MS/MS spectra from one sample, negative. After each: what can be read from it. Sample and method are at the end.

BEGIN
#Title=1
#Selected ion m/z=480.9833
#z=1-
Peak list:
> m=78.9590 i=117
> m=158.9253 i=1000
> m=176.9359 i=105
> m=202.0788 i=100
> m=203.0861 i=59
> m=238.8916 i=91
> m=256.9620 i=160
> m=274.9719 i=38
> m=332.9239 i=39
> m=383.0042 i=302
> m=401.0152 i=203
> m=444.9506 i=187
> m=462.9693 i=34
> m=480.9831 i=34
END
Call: Level 2: TTP | C10H17N2O14P3 | [M-H]- | Cc1cn(C2CC(O)C(COP(=O)(O)OP(=O)(O)OP(=O)(O)O)O2)c(=O)nc1O. RT 357 s. CE 30.
Annotated peaks: m/z 78.9590 O3P- metaphosphate; m/z 256.9620 C5H7O8P2-; m/z 383.0042 C10H13N2O10P2- (*P(=O)(O)OP(=O)(O)OCC1OC(n2cc(C)c(O)nc2=O)CC1O); m/z 401.0152 C10H15N2O11P2- (*OP(=O)(O)OP(=O)(O)OCC1OC(n2cc(C)c(O)nc2=O)CC1O); m/z 480.9831 C10H16N2O14P3- (precursor)

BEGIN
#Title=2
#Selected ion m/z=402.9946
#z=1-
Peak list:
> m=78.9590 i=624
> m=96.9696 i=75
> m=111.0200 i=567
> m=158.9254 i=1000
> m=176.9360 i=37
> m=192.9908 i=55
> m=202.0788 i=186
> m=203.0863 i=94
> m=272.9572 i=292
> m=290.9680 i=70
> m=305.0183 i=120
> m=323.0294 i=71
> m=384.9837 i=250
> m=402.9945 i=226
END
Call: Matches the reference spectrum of Uridine 5'-diphosphate. Formula C9H14N2O12P2, ion [M-H]-, structure O=c1ccn(C2OC(COP(=O)(O)OP(=O)(O)O)C(O)C2O)c(=O)[nH]1. Belongs to Nucleosides, nucleotides, and analogues > Pyrimidine nucleotides. RT 356 s. CE 30.
Annotated peaks: m/z 78.9590 O3P- metaphosphate; m/z 96.9696 H2O4P- dihydrogen phosphate; m/z 111.0200 C4H3N2O2- (*n1ccc(=O)[nH]c1=O); m/z 192.9908 C5H6O6P-; m/z 272.9572 C5H7O9P2-; m/z 290.9680 C5H9O10P2- (*C1OC(COP(=O)(O)OP(=O)(O)O)C(O)C1O); m/z 305.0183 C9H10N2O8P- (*P(=O)(O)OCC1OC(n2ccc(=O)[nH]c2=O)C(O)C1O); m/z 323.0294 C9H12N2O9P- (*OP(=O)(O)OCC1OC(n2ccc(=O)[nH]c2=O)C(O)C1O); m/z 384.9837 C9H11N2O11P2- loss of H2O; m/z 402.9945 C9H13N2O12P2- (precursor)

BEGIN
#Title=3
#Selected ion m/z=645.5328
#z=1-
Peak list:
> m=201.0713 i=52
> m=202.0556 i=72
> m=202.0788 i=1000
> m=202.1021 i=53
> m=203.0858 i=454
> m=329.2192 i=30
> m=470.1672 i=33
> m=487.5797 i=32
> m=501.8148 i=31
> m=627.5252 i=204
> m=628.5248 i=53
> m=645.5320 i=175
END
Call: The ion is best explained as C36H74N2O5P-. RT 521 s. CE 30.
Annotated peaks: m/z 627.5252 C36H72N2O4P- loss of H2O; m/z 645.5320 C36H74N2O5P- (precursor)

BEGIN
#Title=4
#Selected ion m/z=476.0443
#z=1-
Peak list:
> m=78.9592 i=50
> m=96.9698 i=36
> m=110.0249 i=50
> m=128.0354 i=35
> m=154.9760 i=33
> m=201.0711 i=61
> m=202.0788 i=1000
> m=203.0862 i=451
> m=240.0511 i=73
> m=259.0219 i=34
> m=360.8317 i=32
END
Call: Level 4: C13H20NO16P | [M-H]-. RT 344 s. CE 30.
Annotated peaks: m/z 78.9592 O3P-; m/z 110.0249 C5H4NO2-; m/z 240.0511 C10H10NO6-

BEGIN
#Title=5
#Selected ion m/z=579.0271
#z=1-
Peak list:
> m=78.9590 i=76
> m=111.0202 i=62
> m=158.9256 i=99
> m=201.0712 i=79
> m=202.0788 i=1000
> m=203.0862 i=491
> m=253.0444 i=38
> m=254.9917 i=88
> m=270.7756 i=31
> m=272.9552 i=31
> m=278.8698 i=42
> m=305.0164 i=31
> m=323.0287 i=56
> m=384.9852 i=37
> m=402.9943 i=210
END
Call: Ion C15H21N2O18P2-, likely [M-H]- of C15H22N2O18P2; structure open. Likely class: Pyrimidine nucleotides. Estimated probability 0.99. RT 376 s. CE 30.
Chance of each structure for C15H22N2O18P2 [M-H]-: Uridine 5'-diphosphoglucuronic acid, O=C(O)C1OC(OP(=O)(O)OP(=O)(O)OCC2OC(n3ccc(=O)[nH]c3=O)C(O)C2O)C(O)C(O)C1O (30%); O=CC(O)C(O)C(O)C(OP(=O)(OCC1OC(n2ccc(=O)[nH]c2=O)C(O)C1O)OP(=O)(O)O)C(=O)O (7%); O=CC(O)C(O)C(O)C(O)C(=O)OP(=O)(OCC1OC(n2ccc(=O)[nH]c2=O)C(O)C1O)OP(=O)(O)O (7%); O=CC(OP(=O)(OCC1OC(n2ccc(=O)[nH]c2=O)C(O)C1O)OP(=O)(O)O)C(O)C(O)C(O)C(=O)O (6%); O=C(OP(=O)(OCC1OC(n2ccc(=O)[nH]c2=O)C(O)C1O)OP(=O)(O)O)C1OC(O)C(O)C(O)C1O (5%); other (45%)
Annotated peaks: m/z 78.9590 O3P-; m/z 111.0202 C4H3N2O2-; m/z 254.9917 C6H8O9P-; m/z 323.0287 C9H12N2O9P-; m/z 402.9943 C9H13N2O12P2-

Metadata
Acquired on: Thermo Orbitrap Exploris 120
Run type: pooled QC
Sample metadata: chromatography: HILIC; ACQUITY UPLC BEH Amide (150 x 2.1 mm, 1.7 μm); material: Tumor cells
Study: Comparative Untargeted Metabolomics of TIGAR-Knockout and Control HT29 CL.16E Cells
